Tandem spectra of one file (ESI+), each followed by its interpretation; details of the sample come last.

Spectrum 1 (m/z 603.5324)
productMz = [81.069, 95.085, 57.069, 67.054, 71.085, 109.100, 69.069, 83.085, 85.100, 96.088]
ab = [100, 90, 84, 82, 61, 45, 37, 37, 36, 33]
assignment = ["C6H9+", "C7H11+", "C4H9+", "C5H7+", "C5H11+", "C8H13+", "C5H9+", "C6H11+", "C6H13+", ""]
What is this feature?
The ion is C39H71O4+. RT 16.0 min.

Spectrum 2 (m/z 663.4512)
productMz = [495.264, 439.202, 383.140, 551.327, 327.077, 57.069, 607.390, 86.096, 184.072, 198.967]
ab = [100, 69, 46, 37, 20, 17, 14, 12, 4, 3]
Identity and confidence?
Unknown. RT 16.0 min.

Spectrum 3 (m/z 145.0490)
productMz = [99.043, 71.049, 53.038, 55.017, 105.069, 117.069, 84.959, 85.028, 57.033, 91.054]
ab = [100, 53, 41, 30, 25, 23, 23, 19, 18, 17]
assignment = ["C5H7O2+ loss of CH2O2", "C4H7O+ loss of C2H2O3", "C4H5+ loss of C2H4O4", "C3H3O+ loss of C3H6O3", "", "", "", "C4H5O2+ loss of C2H4O2", "C3H5O+ loss of C3H4O3", ""]
Best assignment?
The ion is C6H9O4+. RT 16.0 min.

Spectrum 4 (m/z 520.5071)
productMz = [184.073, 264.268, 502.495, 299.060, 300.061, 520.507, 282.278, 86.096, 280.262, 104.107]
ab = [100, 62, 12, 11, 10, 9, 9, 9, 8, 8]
assignment = ["", "C18H34N+", "C34H64NO+ loss of H2O", "", "", "precursor", "C18H36NO+", "", "C18H34NO+", ""]
What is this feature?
Level 3: Cer 18:1;O2/16:0 | C34H67NO3 | [M+H-H2O]+. RT 15.9 min.

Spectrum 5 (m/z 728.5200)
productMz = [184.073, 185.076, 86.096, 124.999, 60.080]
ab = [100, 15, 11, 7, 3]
assignment = ["C5H15NO4P+", "", "C5H12N+", "C2H6O4P+", ""]
Best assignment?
Fragments are those of a phosphatidylcholine. Mass fits PC 32:3, C40H74NO8P, as [M+H]+. Sum composition; the individual chains are not resolved. RT 15.9 min.

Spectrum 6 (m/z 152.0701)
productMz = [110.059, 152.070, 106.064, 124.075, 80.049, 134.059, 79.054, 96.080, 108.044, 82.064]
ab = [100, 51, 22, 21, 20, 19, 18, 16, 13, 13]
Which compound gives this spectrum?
Not annotated. RT 16.0 min.

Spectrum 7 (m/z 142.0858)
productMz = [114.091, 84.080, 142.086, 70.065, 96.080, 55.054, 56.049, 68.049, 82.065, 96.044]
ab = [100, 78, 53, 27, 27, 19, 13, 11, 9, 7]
assignment = ["C6H12NO+ loss of CO", "C5H10N+ loss of C2H2O2", "precursor", "C4H8N+ loss of C3H4O2", "C6H10N+ loss of CH2O2", "C4H7+ loss of C3H5NO2", "C3H6N+ loss of C4H6O2", "C4H6N+ loss of C3H6O2", "C5H8N+ loss of C2H4O2", "C5H6NO+ loss of C2H6O"]
Best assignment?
The ion is C7H12NO2+. RT 15.9 min.

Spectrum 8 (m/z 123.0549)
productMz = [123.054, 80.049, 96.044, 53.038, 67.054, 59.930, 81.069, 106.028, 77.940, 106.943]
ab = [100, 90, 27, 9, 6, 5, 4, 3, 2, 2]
assignment = ["precursor", "C5H6N+ loss of HNCO", "C5H6NO+ loss of HCN", "C4H5+ loss of C2H2N2O", "", "", "", "C6H4NO+ loss of NH3", "", ""]
Identity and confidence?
Putatively Nicotinamide (C6H6N2O, [M+H]+): NC(=O)c1cccnc1 Alternative with the same formula: Isonicotinamide (NC(=O)c1ccncc1). Compound class: Pyridines and derivatives. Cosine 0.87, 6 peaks. RT 15.9 min.

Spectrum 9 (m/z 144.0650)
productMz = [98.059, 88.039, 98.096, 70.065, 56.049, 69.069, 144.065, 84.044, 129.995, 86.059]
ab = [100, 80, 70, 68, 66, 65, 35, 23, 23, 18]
assignment = ["C5H8NO+ loss of CH2O2", "C3H6NO2+ loss of C3H4O", "", "C4H8N+ loss of C2H2O3", "C3H6N+ loss of C3H4O3", "C5H9+ loss of CHNO3", "precursor", "C4H6NO+ loss of C2H4O2", "", "C4H8NO+ loss of C2H2O2"]
What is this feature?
The ion is C6H10NO3+. RT 15.9 min.

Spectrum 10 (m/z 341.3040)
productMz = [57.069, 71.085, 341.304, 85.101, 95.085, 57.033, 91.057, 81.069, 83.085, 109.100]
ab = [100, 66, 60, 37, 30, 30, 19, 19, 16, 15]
assignment = ["C4H9+", "C5H11+", "precursor", "C6H13+", "C7H11+", "C3H5O+", "", "C6H9+", "C6H11+", "C8H13+"]
Identity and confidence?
The ion is C21H41O3+. Likely class: Glycerolipids. RT 15.9 min.

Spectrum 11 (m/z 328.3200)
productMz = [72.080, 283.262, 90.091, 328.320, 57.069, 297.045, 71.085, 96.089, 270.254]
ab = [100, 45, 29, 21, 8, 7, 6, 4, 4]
assignment = ["C4H10N+", "", "C4H12NO+", "precursor", "C4H9+", "", "C5H11+", "", ""]
Annotation?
Ion C20H42NO2+, likely [M+H]+ of C20H41NO2; structure open. Likely class: Fatty Acyls. RT 16.0 min.
Chance of each structure for C20H41NO2 [M+H]+: 2-(dimethylamino)ethyl hexadecanoate, CCCCCCCCCCCCCCCC(=O)OCCN(C)C, p=16% | 1-(dimethylamino)ethyl hexadecanoate, CCCCCCCCCCCCCCCC(=O)OC(C)N(C)C, p=9% | other, p=75%

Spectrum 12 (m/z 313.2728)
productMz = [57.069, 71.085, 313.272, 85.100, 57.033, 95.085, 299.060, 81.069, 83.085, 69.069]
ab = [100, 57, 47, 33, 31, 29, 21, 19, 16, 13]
assignment = ["C4H9+", "C5H11+", "precursor", "C6H13+", "C3H5O+", "C7H11+", "", "C6H9+", "C6H11+", "C5H9+"]
Which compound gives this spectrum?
[M+H-H2O]+ of MG 16:0, C19H38O4. RT 15.8 min.

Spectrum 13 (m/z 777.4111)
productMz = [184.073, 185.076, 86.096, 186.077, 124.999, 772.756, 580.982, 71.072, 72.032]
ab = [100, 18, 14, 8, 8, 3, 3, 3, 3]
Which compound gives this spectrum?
No confident match or formula. RT 16.0 min.

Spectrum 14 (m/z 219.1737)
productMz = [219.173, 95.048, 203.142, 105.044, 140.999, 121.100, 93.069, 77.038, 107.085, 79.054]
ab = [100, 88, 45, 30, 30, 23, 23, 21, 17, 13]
assignment = ["precursor", "C6H7O+", "C14H19O+ loss of CH4", "", "", "C9H13+ loss of C6H10O", "C7H9+", "C6H5+", "C8H11+", "C6H7+"]
What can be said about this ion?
The ion is C15H23O+. RT 16.0 min.
Chance of each structure: 3,5-Di-tert-butyl-4-hydroxybenzyl alcohol, CC(C)(C)c1cc(CO)cc(C(C)(C)C)c1O as [M+H-H2O]+, p=19% | Muurolladie-3-One, CC1=CC2C(CC1=O)C(C)=CCC2C(C)C as [M+H]+, p=4% | other, p=77%

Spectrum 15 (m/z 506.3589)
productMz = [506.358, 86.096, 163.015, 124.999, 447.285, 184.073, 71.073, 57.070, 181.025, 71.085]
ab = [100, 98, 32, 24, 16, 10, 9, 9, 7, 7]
assignment = ["precursor", "C5H12N+", "C5H8O4P+", "C2H6O4P+", "C23H44O6P+ loss of C3H9N", "C5H15NO4P+", "", "C4H9+", "C5H10O5P+", "C5H11+"]
Best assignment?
The ion is C26H53NO6P+. Likely class: Glycerophospholipids. RT 15.9 min.

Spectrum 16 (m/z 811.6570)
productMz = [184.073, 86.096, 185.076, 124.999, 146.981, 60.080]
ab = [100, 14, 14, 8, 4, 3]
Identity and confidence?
Not annotated. RT 16.0 min.

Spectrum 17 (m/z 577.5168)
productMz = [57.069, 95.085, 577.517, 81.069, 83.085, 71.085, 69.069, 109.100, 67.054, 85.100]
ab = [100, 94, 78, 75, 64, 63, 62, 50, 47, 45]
assignment = ["C4H9+", "C7H11+", "precursor", "C6H9+", "C6H11+", "C5H11+", "C5H9+", "C8H13+", "C5H7+", "C6H13+"]
What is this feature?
Best ion formula, uncertain: C37H69O4+. RT 16.0 min.

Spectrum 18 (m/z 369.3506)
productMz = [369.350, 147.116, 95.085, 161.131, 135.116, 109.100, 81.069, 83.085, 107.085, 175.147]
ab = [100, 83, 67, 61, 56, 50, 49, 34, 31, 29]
assignment = ["precursor", "C11H15+", "C7H11+", "C12H17+", "C10H15+", "C8H13+", "C6H9+", "C6H11+", "C8H11+", "C13H19+"]
Which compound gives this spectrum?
The ion is C27H45+. Likely class: Steroids and steroid derivatives. May be an in-source fragment. RT 15.9 min.

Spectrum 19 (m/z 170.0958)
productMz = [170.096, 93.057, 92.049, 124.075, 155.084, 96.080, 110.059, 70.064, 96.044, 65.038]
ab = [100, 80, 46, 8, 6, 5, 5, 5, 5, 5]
assignment = ["precursor", "C6H7N+•", "C6H6N+ loss of C6H6", "", "", "", "", "C4H8N+", "", "C5H5+"]
What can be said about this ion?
The ion is C12H12N+. RT 16.0 min.

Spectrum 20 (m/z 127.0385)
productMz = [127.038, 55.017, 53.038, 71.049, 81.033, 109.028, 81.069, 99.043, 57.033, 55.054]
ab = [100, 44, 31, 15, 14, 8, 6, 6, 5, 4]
assignment = ["precursor", "C3H3O+ loss of C3H4O2", "C4H5+ loss of C2H2O3", "C4H7O+ loss of C2O2", "C5H5O+ loss of CH2O2", "C6H5O2+ loss of H2O", "", "C5H7O2+ loss of CO", "C3H5O+ loss of C3H2O2", "C4H7+ loss of C2O3"]
What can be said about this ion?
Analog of 4-Hydroxy-2,5-Dimethylfuran-3(2h)-One (CC1=C(O)C(=O)C(C)O1); mass difference -2.0157, -H2. So [M+H]+ of C6H6O3. The link is tentative. RT 16.0 min.

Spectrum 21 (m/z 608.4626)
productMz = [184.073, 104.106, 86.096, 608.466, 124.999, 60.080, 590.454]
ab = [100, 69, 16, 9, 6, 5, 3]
assignment = ["C5H15NO4P+", "C5H14NO+", "C5H12N+", "precursor", "C2H6O4P+", "C3H10N+", ""]
What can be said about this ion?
Fragments are those of a lysophosphatidylcholine. Mass fits LPC 24:0, C32H66NO7P, as [M+H]+. Branching and the place of the chain on the backbone are not determined. RT 16.0 min.

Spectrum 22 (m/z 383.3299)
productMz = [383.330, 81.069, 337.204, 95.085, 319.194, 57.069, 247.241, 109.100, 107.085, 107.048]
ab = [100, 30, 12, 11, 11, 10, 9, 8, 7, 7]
assignment = ["precursor", "C6H9+", "", "C7H11+", "", "C4H9+", "C18H31+", "C8H13+", "C8H11+", "C7H7O+"]
Which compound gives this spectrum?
The ion is C27H43O+. Likely class: Steroids and steroid derivatives. RT 15.9 min.
Chance of each structure for C27H42O [M+H]+: 3,5-cholestadien-7-one, CC(C)CCCC(C)C1CCC2C3C(=O)C=C4C=CCCC4(C)C3CCC12C, p=7% | CC(C)CCCC(C)C1CCC2C3C=CC4=CC(O)C=CC4(C)C3CCC12C, p=7% | CC(C)CCCC(C)C1CCC2C3C(C=O)=C4C=CCCC4(C)C3CCC12C, p=3% | other, p=83%

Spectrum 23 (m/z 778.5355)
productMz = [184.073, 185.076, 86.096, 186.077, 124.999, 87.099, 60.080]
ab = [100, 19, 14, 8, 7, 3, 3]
assignment = ["C5H15NO4P+", "", "C5H12N+", "", "C2H6O4P+", "", ""]
What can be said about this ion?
PC 36:6, C44H76NO8P, [M+H]+; phosphatidylcholine by its class-specific fragments. RT 16.0 min.

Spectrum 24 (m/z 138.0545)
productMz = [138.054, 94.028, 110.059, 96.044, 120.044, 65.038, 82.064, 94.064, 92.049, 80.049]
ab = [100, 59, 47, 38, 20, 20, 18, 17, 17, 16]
assignment = ["precursor", "C5H4NO+ loss of C2H4O", "C6H8NO+ loss of CO", "C5H6NO+ loss of C2H2O", "C7H6NO+ loss of H2O", "C5H5+ loss of C2H3NO2", "C5H8N+ loss of C2O2", "C6H8N+ loss of CO2", "C6H6N+ loss of CH2O2", "C5H6N+ loss of C2H2O2"]
Which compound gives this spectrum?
The ion is C7H8NO2+. RT 15.9 min.

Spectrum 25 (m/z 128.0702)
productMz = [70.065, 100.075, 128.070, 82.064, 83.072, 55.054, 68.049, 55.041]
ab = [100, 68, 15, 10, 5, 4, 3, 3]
assignment = ["C4H8N+ loss of C2H2O2", "C5H10NO+ loss of CO", "precursor", "C5H8N+ loss of CH2O2", "", "", "", ""]
What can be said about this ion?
The ion is C6H10NO2+. RT 15.9 min.

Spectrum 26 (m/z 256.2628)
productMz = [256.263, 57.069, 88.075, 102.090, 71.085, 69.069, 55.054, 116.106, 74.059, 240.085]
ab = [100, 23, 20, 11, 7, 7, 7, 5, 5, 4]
assignment = ["precursor", "C4H9+", "C4H10NO+", "C5H12NO+", "C5H11+", "C5H9+", "C4H7+", "C6H14NO+", "C3H8NO+", ""]
Best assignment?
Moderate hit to Palmitamide, C(CCCCCCC)CCCCCCCC(N)=O; C16H33NO as [M+H]+. The formula is firmer than the structure. Shorthand FA 16:0 amide. Chain, branch and double-bond positions are not determined. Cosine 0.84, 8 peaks. RT 15.9 min.

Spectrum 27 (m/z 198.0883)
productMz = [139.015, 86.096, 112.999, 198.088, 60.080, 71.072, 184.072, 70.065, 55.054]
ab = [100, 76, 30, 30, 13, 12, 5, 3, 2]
assignment = ["C3H8O4P+ loss of C3H9N", "C5H12N+", "CH6O4P+ loss of C5H11N", "precursor", "C3H10N+", "", "", "C4H8N+", ""]
What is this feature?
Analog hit: Phosphocholine | C[N+](C)(C)CCOP(=O)([O-])O | [M+H]+ | delta +14.0157 | +CH2. Ion C6H17NO4P+, neutral C6H16NO4P. Probably one more CH2 (methylated form or homolog); the site is not known. Treat the relationship as a lead only. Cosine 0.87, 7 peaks. RT 15.9 min.

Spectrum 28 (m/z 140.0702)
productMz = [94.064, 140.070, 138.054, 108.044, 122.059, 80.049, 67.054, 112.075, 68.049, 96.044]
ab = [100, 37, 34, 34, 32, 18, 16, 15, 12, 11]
assignment = ["C6H8N+ loss of CH2O2", "precursor", "", "C6H6NO+ loss of CH4O", "C7H8NO+ loss of H2O", "C5H6N+ loss of C2H4O2", "C5H7+ loss of C2H3NO2", "C6H10NO+ loss of CO", "C4H6N+ loss of C3H4O2", "C5H6NO+ loss of C2H4O"]
Best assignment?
The ion is C7H10NO2+. RT 15.9 min.

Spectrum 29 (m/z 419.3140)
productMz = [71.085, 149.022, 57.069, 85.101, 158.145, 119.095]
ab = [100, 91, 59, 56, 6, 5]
assignment = ["C5H11+", "C8H5O3+", "C4H9+", "C6H13+", "", ""]
Which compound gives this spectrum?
Level 4: C26H42O4 | [M+H]+. RT 15.9 min.

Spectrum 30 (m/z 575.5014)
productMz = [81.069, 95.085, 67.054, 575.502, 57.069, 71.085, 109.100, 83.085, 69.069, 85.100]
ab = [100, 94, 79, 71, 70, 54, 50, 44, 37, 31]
assignment = ["C6H9+", "C7H11+", "C5H7+", "precursor", "C4H9+", "C5H11+", "C8H13+", "C6H11+", "C5H9+", "C6H13+"]
Identity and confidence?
Ion C37H67O4+, likely [M+H-H2O]+ of C37H68O5; structure open. Likely class: Glycerolipids. RT 16.0 min.

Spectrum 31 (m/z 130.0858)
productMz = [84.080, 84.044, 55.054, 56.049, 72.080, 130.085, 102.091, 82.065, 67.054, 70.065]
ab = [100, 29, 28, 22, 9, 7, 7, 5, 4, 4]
assignment = ["C5H10N+ loss of CH2O2", "C4H6NO+ loss of C2H6O", "C4H7+ loss of C2H5NO2", "C3H6N+ loss of C3H6O2", "C4H10N+ loss of C2H2O2", "precursor", "C5H12NO+ loss of CO", "C5H8N+ loss of CH4O2", "", ""]
Annotation?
The ion is C6H12NO2+. RT 15.9 min.

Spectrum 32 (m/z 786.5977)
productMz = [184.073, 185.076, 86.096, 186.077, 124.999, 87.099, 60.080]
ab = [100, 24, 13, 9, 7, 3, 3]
assignment = ["C5H15NO4P+", "", "C5H12N+", "", "C2H6O4P+", "", ""]
Identity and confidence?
[M+H]+ of PC 36:2, C44H84NO8P (rule-based lipid annotation). Sum composition; the individual chains are not resolved. RT 16.0 min.

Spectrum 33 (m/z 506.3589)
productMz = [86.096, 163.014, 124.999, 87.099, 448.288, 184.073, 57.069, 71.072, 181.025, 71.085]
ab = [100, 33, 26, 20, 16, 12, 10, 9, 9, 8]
assignment = ["C5H12N+", "C5H8O4P+", "C2H6O4P+", "", "", "C5H15NO4P+", "C4H9+", "", "C5H10O5P+", "C5H11+"]
What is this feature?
The ion is C26H53NO6P+. Likely class: Glycerophospholipids. RT 15.9 min.

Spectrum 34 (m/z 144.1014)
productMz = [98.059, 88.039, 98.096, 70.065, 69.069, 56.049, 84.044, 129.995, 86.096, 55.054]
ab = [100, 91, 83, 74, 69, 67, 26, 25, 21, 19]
assignment = ["C5H8NO+ loss of C2H6O", "C3H6NO2+ loss of C4H8", "C6H12N+ loss of CH2O2", "C4H8N+ loss of C3H6O2", "C5H9+ loss of C2H5NO2", "C3H6N+ loss of C4H8O2", "C4H6NO+ loss of C3H8O", "", "C5H12N+ loss of C2H2O2", "C4H7+ loss of C3H7NO2"]
Best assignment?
The ion is C7H14NO2+. May be an in-source fragment. RT 16.0 min.

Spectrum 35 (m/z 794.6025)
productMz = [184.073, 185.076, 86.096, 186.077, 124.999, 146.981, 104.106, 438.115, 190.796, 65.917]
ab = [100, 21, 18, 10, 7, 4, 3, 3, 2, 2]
assignment = ["C5H15NO4P+", "", "C5H12N+", "", "C2H6O4P+", "", "", "", "", ""]
What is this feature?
Ion C46H85NO7P+, likely [M+H]+ of C46H84NO7P; structure open. RT 15.9 min.

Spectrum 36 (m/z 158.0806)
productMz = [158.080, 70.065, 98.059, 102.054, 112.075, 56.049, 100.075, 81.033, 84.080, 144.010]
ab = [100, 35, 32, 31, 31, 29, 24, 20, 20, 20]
assignment = ["precursor", "C4H8N+ loss of C3H4O3", "C5H8NO+ loss of C2H4O2", "C4H8NO2+ loss of C3H4O", "C6H10NO+ loss of CH2O2", "C3H6N+", "C5H10NO+ loss of C2H2O2", "C5H5O+ loss of C2H7NO2", "C5H10N+ loss of C2H2O3", ""]
What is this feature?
The ion is C7H12NO3+. RT 15.9 min.

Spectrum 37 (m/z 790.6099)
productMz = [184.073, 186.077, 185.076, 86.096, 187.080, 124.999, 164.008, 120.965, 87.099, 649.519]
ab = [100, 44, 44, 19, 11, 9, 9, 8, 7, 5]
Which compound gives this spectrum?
No confident match or formula. RT 15.9 min.

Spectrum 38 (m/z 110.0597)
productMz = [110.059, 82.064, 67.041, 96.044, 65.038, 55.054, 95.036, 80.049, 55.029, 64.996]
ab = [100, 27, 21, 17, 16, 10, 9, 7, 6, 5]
assignment = ["precursor", "C5H8N+ loss of CO", "", "C5H6NO+ loss of CH2", "C5H5+ loss of CH3NO", "C4H7+ loss of C2HNO", "C5H5NO+•", "C5H6N+ loss of CH2O", "", ""]
What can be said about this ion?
The ion is C6H8NO+. RT 16.0 min.

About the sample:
Species: Homo sapiens
Instrument: Orbitrap Fusion Lumos
Group: suite 2 material C
Extract: cold ethanol protein precipitation
Method: C18 HSS T3, positive mode
Material: plasma (NIST RM 8231 suite)
Data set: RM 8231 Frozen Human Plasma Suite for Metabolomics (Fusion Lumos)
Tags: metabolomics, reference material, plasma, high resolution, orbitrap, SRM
